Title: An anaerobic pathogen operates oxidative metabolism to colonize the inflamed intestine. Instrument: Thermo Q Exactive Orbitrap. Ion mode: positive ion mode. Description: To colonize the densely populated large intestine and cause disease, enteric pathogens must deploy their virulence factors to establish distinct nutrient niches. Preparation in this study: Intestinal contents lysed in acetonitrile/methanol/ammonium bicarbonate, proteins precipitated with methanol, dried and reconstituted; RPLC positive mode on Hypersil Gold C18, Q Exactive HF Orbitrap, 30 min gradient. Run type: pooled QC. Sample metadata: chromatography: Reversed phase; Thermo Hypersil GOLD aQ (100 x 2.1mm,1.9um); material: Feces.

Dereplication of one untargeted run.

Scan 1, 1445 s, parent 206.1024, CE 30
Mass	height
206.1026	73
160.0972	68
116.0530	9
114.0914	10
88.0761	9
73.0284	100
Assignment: Likely formula C8H15NO5 ([M+H]+, ion C8H16NO5+).
Peak formulas, by exact mass: 73.0284: C3H5O2+ (loss of C5H11NO3); 88.0761: C4H10NO+ (loss of C4H6O4); 114.0914: C6H12NO+ (loss of C2H4O4); 160.0972: C7H14NO3+ (loss of CH2O2); 206.1026: C8H16NO5+ precursor
Possible structures for C8H15NO5 [M+H]+ (probability): O=COCCN(CCO)CCOC=O (in silico) 0.12; none of these 0.88

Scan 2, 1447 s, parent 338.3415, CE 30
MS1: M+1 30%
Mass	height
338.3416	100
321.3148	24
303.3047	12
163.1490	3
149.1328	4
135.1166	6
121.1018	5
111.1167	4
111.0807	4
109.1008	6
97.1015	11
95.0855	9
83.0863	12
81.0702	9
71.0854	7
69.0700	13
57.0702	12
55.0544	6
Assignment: FA 22:1 amide, C22H43NO, [M+H]+ (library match).
Peak formulas, by exact mass: 55.0544: C4H7+; 57.0702: C4H9+; 69.0700: C5H9+; 71.0854: C5H11+; 81.0702: C6H9+; 83.0863: C6H11+; 95.0855: C7H11+; 97.1015: C7H13+; 109.1008: C8H13+; 111.0807: C7H11O+; 111.1167: C8H15+; 121.1018: C9H13+; 135.1166: C10H15+; 149.1328: C11H17+ (loss of C11H27NO); 163.1490: C12H19+ (loss of C10H25NO); 303.3047: C22H39+ (loss of H2O + NH3); 321.3148: C22H41O+ (loss of NH3); 338.3416: C22H44NO+ precursor

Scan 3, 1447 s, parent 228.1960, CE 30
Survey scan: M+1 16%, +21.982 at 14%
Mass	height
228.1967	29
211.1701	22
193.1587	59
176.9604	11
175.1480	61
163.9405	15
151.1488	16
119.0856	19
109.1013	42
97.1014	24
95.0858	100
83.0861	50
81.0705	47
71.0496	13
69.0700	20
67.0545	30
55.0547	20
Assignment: Ion formula C13H26NO2+; adduct and structure open.
Peak formulas, by exact mass: 55.0547: C4H7+ (loss of C9H19NO2); 67.0545: C5H7+ (loss of C8H19NO2); 69.0700: C5H9+ (loss of C8H17NO2); 71.0496: C4H7O+ (loss of C9H19NO); 81.0705: C6H9+ (loss of C7H17NO2); 83.0861: C6H11+ (loss of C7H15NO2); 95.0858: C7H11+ (loss of C6H15NO2); 97.1014: C7H13+ (loss of C6H13NO2); 109.1013: C8H13+ (loss of C5H13NO2); 119.0856: C9H11+ (loss of C4H15NO2); 151.1488: C11H19+ (loss of C2H7NO2); 175.1480: C13H19+ (loss of 2 H2O + NH3); 193.1587: C13H21O+ (loss of H2O + NH3); 211.1701: C13H23O2+ (loss of NH3); 228.1967: C13H26NO2+ precursor

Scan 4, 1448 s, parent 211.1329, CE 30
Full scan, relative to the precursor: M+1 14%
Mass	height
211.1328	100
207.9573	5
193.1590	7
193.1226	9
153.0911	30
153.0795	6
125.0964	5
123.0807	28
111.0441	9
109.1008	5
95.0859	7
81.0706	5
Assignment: Ion formula C12H19O3+; adduct and structure open.
Peak formulas, by exact mass: 81.0706: C6H9+ (loss of C6H10O3); 95.0859: C7H11+ (loss of C5H8O3); 109.1008: C8H13+ (loss of C4H6O3); 111.0441: C6H7O2+ (loss of C6H12O); 123.0807: C8H11O+ (loss of C4H8O2); 125.0964: C8H13O+ (loss of C4H6O2); 153.0911: C9H13O2+ (loss of C3H6O); 193.1226: C12H17O2+ (loss of H2O); 211.1328: C12H19O3+ precursor

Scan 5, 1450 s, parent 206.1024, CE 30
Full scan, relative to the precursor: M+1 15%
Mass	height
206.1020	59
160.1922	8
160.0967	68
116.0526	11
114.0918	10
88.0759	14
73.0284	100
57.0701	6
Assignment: Likely formula C8H15NO5 ([M+H]+, ion C8H16NO5+).
Peak formulas, by exact mass: 57.0701: C4H9+ (loss of C4H7NO5); 73.0284: C3H5O2+ (loss of C5H11NO3); 88.0759: C4H10NO+ (loss of C4H6O4); 114.0918: C6H12NO+ (loss of C2H4O4); 160.0967: C7H14NO3+ (loss of CH2O2); 206.1020: C8H16NO5+ precursor
Possible structures for C8H15NO5 [M+H]+ (probability): O=COCCN(CCO)CCOC=O (in silico) 0.12; none of these 0.88

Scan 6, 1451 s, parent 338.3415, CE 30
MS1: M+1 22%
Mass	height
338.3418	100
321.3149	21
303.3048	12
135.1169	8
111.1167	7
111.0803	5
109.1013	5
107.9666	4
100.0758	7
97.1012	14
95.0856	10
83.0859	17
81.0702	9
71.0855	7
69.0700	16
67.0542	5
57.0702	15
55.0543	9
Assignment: Lipid FA 22:1 amide (C22H43NO, [M+H]+), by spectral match.
Peak formulas, by exact mass: 55.0543: C4H7+; 57.0702: C4H9+; 67.0542: C5H7+; 69.0700: C5H9+; 71.0855: C5H11+; 81.0702: C6H9+; 83.0859: C6H11+; 95.0856: C7H11+; 97.1012: C7H13+; 100.0758: C5H10NO+; 109.1013: C8H13+; 111.0803: C7H11O+; 111.1167: C8H15+; 135.1169: C10H15+; 303.3048: C22H39+ (loss of H2O + NH3); 321.3149: C22H41O+ (loss of NH3); 338.3418: C22H44NO+ precursor

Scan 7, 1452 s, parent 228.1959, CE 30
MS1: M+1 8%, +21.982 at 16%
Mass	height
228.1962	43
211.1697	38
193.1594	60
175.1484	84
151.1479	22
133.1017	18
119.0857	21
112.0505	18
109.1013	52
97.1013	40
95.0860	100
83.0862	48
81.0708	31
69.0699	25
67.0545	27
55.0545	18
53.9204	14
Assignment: Ion formula C13H26NO2+; adduct and structure open.
Peak formulas, by exact mass: 55.0545: C4H7+ (loss of C9H19NO2); 67.0545: C5H7+ (loss of C8H19NO2); 69.0699: C5H9+ (loss of C8H17NO2); 81.0708: C6H9+ (loss of C7H17NO2); 83.0862: C6H11+ (loss of C7H15NO2); 95.0860: C7H11+ (loss of C6H15NO2); 97.1013: C7H13+ (loss of C6H13NO2); 109.1013: C8H13+ (loss of C5H13NO2); 119.0857: C9H11+ (loss of C4H15NO2); 133.1017: C10H13+ (loss of C3H13NO2); 151.1479: C11H19+ (loss of C2H7NO2); 175.1484: C13H19+ (loss of 2 H2O + NH3); 193.1594: C13H21O+ (loss of H2O + NH3); 211.1697: C13H23O2+ (loss of NH3); 228.1962: C13H26NO2+ precursor

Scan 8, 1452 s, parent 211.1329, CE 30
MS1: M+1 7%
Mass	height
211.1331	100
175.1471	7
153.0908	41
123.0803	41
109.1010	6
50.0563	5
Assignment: Ion formula C12H19O3+; adduct and structure open.
Peak formulas, by exact mass: 109.1010: C8H13+ (loss of C4H6O3); 123.0803: C8H11O+ (loss of C4H8O2); 153.0908: C9H13O2+ (loss of C3H6O); 211.1331: C12H19O3+ precursor

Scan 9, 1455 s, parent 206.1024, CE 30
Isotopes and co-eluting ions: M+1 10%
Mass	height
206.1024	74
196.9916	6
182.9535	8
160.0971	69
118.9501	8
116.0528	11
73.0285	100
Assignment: Likely formula C8H15NO5 ([M+H]+, ion C8H16NO5+).
Peak formulas, by exact mass: 73.0285: C3H5O2+ (loss of C5H11NO3); 160.0971: C7H14NO3+ (loss of CH2O2); 206.1024: C8H16NO5+ precursor
Possible structures for C8H15NO5 [M+H]+ (probability): O=COCCN(CCO)CCOC=O (in silico) 0.12; none of these 0.88

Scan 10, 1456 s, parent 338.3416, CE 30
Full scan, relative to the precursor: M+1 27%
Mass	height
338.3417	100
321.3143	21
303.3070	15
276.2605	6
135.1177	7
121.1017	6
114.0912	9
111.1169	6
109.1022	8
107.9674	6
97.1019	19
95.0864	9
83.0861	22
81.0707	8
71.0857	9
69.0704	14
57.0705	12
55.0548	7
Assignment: Lipid FA 22:1 amide (C22H43NO, [M+H]+); chains and positions are not fixed.
Peak formulas, by exact mass: 55.0548: C4H7+; 57.0705: C4H9+; 69.0704: C5H9+; 71.0857: C5H11+; 81.0707: C6H9+; 83.0861: C6H11+; 95.0864: C7H11+; 97.1019: C7H13+; 109.1022: C8H13+; 111.1169: C8H15+; 114.0912: C6H12NO+; 121.1017: C9H13+; 135.1177: C10H15+; 338.3417: C22H44NO+ precursor

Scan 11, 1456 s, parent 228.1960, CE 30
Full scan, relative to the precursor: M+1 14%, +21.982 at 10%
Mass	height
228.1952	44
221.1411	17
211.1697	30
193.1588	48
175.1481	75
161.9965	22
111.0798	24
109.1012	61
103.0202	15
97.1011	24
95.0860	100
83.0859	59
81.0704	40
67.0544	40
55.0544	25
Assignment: Ion formula C13H26NO2+; adduct and structure open.
Peak formulas, by exact mass: 55.0544: C4H7+ (loss of C9H19NO2); 67.0544: C5H7+ (loss of C8H19NO2); 81.0704: C6H9+ (loss of C7H17NO2); 83.0859: C6H11+ (loss of C7H15NO2); 95.0860: C7H11+ (loss of C6H15NO2); 97.1011: C7H13+ (loss of C6H13NO2); 109.1012: C8H13+ (loss of C5H13NO2); 111.0798: C7H11O+ (loss of C6H15NO); 175.1481: C13H19+ (loss of 2 H2O + NH3); 193.1588: C13H21O+ (loss of H2O + NH3); 211.1697: C13H23O2+ (loss of NH3); 228.1952: C13H26NO2+ precursor

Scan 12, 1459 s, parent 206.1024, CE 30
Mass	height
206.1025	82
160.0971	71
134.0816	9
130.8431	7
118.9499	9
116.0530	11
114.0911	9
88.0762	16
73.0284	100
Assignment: Likely formula C8H15NO5 ([M+H]+, ion C8H16NO5+).
Peak formulas, by exact mass: 73.0284: C3H5O2+ (loss of C5H11NO3); 88.0762: C4H10NO+ (loss of C4H6O4); 114.0911: C6H12NO+ (loss of C2H4O4); 134.0816: C5H12NO3+ (loss of C3H4O2); 160.0971: C7H14NO3+ (loss of CH2O2); 206.1025: C8H16NO5+ precursor
Possible structures for C8H15NO5 [M+H]+ (probability): O=COCCN(CCO)CCOC=O (in silico) 0.12; none of these 0.88

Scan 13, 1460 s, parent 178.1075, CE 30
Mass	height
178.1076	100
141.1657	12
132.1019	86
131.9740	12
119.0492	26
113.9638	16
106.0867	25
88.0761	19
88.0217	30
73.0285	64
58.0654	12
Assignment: Ion formula C7H16NO4+; adduct and structure open.
Peak formulas, by exact mass: 58.0654: C3H8N+ (loss of C4H8O4); 73.0285: C3H5O2+ (loss of C4H11NO2); 88.0761: C4H10NO+ (loss of C3H6O3); 106.0867: C4H12NO2+ (loss of C3H4O2); 132.1019: C6H14NO2+ (loss of CH2O2); 178.1076: C7H16NO4+ precursor
Possible structures for C7H15NO4 [M+H]+ (probability): 2-[bis(2-hydroxyethyl)amino]ethyl formate, O=COCCN(CCO)CCO 0.31; none of these 0.69

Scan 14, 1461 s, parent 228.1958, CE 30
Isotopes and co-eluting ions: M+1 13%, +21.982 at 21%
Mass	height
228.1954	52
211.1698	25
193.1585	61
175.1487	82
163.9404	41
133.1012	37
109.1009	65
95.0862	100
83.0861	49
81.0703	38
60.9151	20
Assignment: Ion formula C13H26NO2+; adduct and structure open.
Peak formulas, by exact mass: 81.0703: C6H9+ (loss of C7H17NO2); 83.0861: C6H11+ (loss of C7H15NO2); 95.0862: C7H11+ (loss of C6H15NO2); 109.1009: C8H13+ (loss of C5H13NO2); 133.1012: C10H13+ (loss of C3H13NO2); 175.1487: C13H19+ (loss of 2 H2O + NH3); 193.1585: C13H21O+ (loss of H2O + NH3); 211.1698: C13H23O2+ (loss of NH3); 228.1954: C13H26NO2+ precursor

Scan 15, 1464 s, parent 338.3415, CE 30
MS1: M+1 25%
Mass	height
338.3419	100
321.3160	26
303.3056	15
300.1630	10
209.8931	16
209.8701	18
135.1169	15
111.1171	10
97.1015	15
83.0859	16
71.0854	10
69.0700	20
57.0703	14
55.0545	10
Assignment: Ion formula C22H44NO+; adduct and structure open.
Peak formulas, by exact mass: 55.0545: C4H7+; 57.0703: C4H9+; 69.0700: C5H9+; 71.0854: C5H11+; 83.0859: C6H11+; 97.1015: C7H13+; 111.1171: C8H15+; 135.1169: C10H15+; 303.3056: C22H39+ (loss of H2O + NH3); 321.3160: C22H41O+ (loss of NH3); 338.3419: C22H44NO+ precursor

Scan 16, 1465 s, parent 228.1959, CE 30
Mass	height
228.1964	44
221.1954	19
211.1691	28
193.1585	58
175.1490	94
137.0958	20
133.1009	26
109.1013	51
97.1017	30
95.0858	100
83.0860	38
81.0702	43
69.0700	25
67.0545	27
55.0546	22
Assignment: Ion formula C13H26NO2+; adduct and structure open. Class: Fatty Acyls.
Peak formulas, by exact mass: 55.0546: C4H7+ (loss of C9H19NO2); 67.0545: C5H7+ (loss of C8H19NO2); 69.0700: C5H9+ (loss of C8H17NO2); 81.0702: C6H9+ (loss of C7H17NO2); 83.0860: C6H11+ (loss of C7H15NO2); 95.0858: C7H11+ (loss of C6H15NO2); 97.1017: C7H13+ (loss of C6H13NO2); 109.1013: C8H13+ (loss of C5H13NO2); 133.1009: C10H13+ (loss of C3H13NO2); 175.1490: C13H19+ (loss of 2 H2O + NH3); 193.1585: C13H21O+ (loss of H2O + NH3); 211.1691: C13H23O2+ (loss of NH3); 228.1964: C13H26NO2+ precursor

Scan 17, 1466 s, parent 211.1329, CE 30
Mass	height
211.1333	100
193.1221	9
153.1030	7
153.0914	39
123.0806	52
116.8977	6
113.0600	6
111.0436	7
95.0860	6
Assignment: Ion formula C12H19O3+; adduct and structure open.
Peak formulas, by exact mass: 95.0860: C7H11+ (loss of C5H8O3); 111.0436: C6H7O2+ (loss of C6H12O); 113.0600: C6H9O2+ (loss of C6H10O); 123.0806: C8H11O+ (loss of C4H8O2); 153.0914: C9H13O2+ (loss of C3H6O); 193.1221: C12H17O2+ (loss of H2O); 211.1333: C12H19O3+ precursor

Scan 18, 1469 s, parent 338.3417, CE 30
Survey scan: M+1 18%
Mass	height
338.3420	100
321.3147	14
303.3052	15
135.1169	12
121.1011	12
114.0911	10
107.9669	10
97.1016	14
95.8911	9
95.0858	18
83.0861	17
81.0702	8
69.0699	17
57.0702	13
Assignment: Lipid FA 22:1 amide (C22H43NO, [M+H]+); chains and positions are not fixed.
Peak formulas, by exact mass: 57.0702: C4H9+; 69.0699: C5H9+; 81.0702: C6H9+; 83.0861: C6H11+; 95.0858: C7H11+; 97.1016: C7H13+; 114.0911: C6H12NO+; 121.1011: C9H13+; 135.1169: C10H15+; 303.3052: C22H39+ (loss of H2O + NH3); 321.3147: C22H41O+ (loss of NH3); 338.3420: C22H44NO+ precursor

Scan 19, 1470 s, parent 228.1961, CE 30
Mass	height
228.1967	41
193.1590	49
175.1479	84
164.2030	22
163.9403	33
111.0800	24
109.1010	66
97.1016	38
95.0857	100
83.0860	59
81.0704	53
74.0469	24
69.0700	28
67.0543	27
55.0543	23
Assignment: Ion formula C13H26NO2+; adduct and structure open.
Peak formulas, by exact mass: 55.0543: C4H7+ (loss of C9H19NO2); 67.0543: C5H7+ (loss of C8H19NO2); 69.0700: C5H9+ (loss of C8H17NO2); 81.0704: C6H9+ (loss of C7H17NO2); 83.0860: C6H11+ (loss of C7H15NO2); 95.0857: C7H11+ (loss of C6H15NO2); 97.1016: C7H13+ (loss of C6H13NO2); 109.1010: C8H13+ (loss of C5H13NO2); 111.0800: C7H11O+ (loss of C6H15NO); 175.1479: C13H19+ (loss of 2 H2O + NH3); 193.1590: C13H21O+ (loss of H2O + NH3); 228.1967: C13H26NO2+ precursor

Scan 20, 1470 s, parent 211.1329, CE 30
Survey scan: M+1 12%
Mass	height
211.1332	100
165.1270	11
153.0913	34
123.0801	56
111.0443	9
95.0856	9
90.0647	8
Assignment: Ion formula C12H19O3+; adduct and structure open.
Peak formulas, by exact mass: 95.0856: C7H11+ (loss of C5H8O3); 111.0443: C6H7O2+ (loss of C6H12O); 123.0801: C8H11O+ (loss of C4H8O2); 153.0913: C9H13O2+ (loss of C3H6O); 165.1270: C11H17O+ (loss of CH2O2); 211.1332: C12H19O3+ precursor

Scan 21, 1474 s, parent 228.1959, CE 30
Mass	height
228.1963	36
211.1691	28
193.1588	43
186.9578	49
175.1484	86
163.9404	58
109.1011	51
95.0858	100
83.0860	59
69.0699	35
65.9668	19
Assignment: Ion formula C13H26NO2+; adduct and structure open.
Peak formulas, by exact mass: 69.0699: C5H9+ (loss of C8H17NO2); 83.0860: C6H11+ (loss of C7H15NO2); 95.0858: C7H11+ (loss of C6H15NO2); 109.1011: C8H13+ (loss of C5H13NO2); 175.1484: C13H19+ (loss of 2 H2O + NH3); 193.1588: C13H21O+ (loss of H2O + NH3); 211.1691: C13H23O2+ (loss of NH3); 228.1963: C13H26NO2+ precursor

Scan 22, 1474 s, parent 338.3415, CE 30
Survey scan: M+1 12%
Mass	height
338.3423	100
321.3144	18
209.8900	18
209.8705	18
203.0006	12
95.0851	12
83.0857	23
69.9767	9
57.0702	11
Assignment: Ion formula C22H44NO+; adduct and structure open.
Peak formulas, by exact mass: 57.0702: C4H9+; 83.0857: C6H11+; 95.0851: C7H11+; 321.3144: C22H41O+ (loss of NH3); 338.3423: C22H44NO+ precursor

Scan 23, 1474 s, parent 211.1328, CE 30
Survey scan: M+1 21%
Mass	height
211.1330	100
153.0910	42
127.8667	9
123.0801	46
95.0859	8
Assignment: Ion formula C12H19O3+; adduct and structure open.
Peak formulas, by exact mass: 95.0859: C7H11+ (loss of C5H8O3); 123.0801: C8H11O+ (loss of C4H8O2); 153.0910: C9H13O2+ (loss of C3H6O); 211.1330: C12H19O3+ precursor

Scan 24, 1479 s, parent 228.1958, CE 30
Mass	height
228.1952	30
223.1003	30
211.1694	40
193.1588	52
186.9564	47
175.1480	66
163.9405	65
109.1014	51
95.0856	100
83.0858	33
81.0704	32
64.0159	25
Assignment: Ion formula C13H26NO2+; adduct and structure open.
Peak formulas, by exact mass: 81.0704: C6H9+ (loss of C7H17NO2); 83.0858: C6H11+ (loss of C7H15NO2); 95.0856: C7H11+ (loss of C6H15NO2); 109.1014: C8H13+ (loss of C5H13NO2); 175.1480: C13H19+ (loss of 2 H2O + NH3); 193.1588: C13H21O+ (loss of H2O + NH3); 211.1694: C13H23O2+ (loss of NH3); 228.1952: C13H26NO2+ precursor

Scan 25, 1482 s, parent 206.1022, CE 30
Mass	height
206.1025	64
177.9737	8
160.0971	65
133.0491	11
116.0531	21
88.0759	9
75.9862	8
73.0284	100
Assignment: Likely formula C8H15NO5 ([M+H]+, ion C8H16NO5+).
Peak formulas, by exact mass: 73.0284: C3H5O2+ (loss of C5H11NO3); 88.0759: C4H10NO+ (loss of C4H6O4); 133.0491: C5H9O4+ (loss of C3H7NO); 160.0971: C7H14NO3+ (loss of CH2O2); 206.1025: C8H16NO5+ precursor
Possible structures for C8H15NO5 [M+H]+ (probability): O=COCCN(CCO)CCOC=O (in silico) 0.12; none of these 0.88

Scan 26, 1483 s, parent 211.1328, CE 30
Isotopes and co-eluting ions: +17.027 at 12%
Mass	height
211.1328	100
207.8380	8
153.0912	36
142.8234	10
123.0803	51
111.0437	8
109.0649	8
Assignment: Ion formula C12H19O3+; adduct and structure open.
Peak formulas, by exact mass: 109.0649: C7H9O+ (loss of C5H10O2); 111.0437: C6H7O2+ (loss of C6H12O); 123.0803: C8H11O+ (loss of C4H8O2); 153.0912: C9H13O2+ (loss of C3H6O); 211.1328: C12H19O3+ precursor

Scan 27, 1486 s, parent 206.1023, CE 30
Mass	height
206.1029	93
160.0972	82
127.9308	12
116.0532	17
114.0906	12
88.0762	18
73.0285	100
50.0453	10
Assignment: Likely formula C8H15NO5 ([M+H]+, ion C8H16NO5+).
Peak formulas, by exact mass: 73.0285: C3H5O2+ (loss of C5H11NO3); 88.0762: C4H10NO+ (loss of C4H6O4); 114.0906: C6H12NO+ (loss of C2H4O4); 160.0972: C7H14NO3+ (loss of CH2O2); 206.1029: C8H16NO5+ precursor
Possible structures for C8H15NO5 [M+H]+ (probability): O=COCCN(CCO)CCOC=O (in silico) 0.12; none of these 0.88

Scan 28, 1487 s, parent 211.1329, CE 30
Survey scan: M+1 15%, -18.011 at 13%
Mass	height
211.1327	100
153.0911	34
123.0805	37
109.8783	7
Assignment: Ion formula C12H19O3+; adduct and structure open.
Peak formulas, by exact mass: 123.0805: C8H11O+ (loss of C4H8O2); 153.0911: C9H13O2+ (loss of C3H6O); 211.1327: C12H19O3+ precursor

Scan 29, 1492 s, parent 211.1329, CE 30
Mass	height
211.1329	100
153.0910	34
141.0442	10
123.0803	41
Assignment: Ion formula C12H19O3+; adduct and structure open.
Peak formulas, by exact mass: 123.0803: C8H11O+ (loss of C4H8O2); 153.0910: C9H13O2+ (loss of C3H6O); 211.1329: C12H19O3+ precursor

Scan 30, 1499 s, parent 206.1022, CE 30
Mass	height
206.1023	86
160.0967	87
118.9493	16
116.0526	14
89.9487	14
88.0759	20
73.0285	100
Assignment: Likely formula C8H15NO5 ([M+H]+, ion C8H16NO5+).
Peak formulas, by exact mass: 73.0285: C3H5O2+ (loss of C5H11NO3); 88.0759: C4H10NO+ (loss of C4H6O4); 160.0967: C7H14NO3+ (loss of CH2O2); 206.1023: C8H16NO5+ precursor
Possible structures for C8H15NO5 [M+H]+ (probability): O=COCCN(CCO)CCOC=O (in silico) 0.12; none of these 0.88
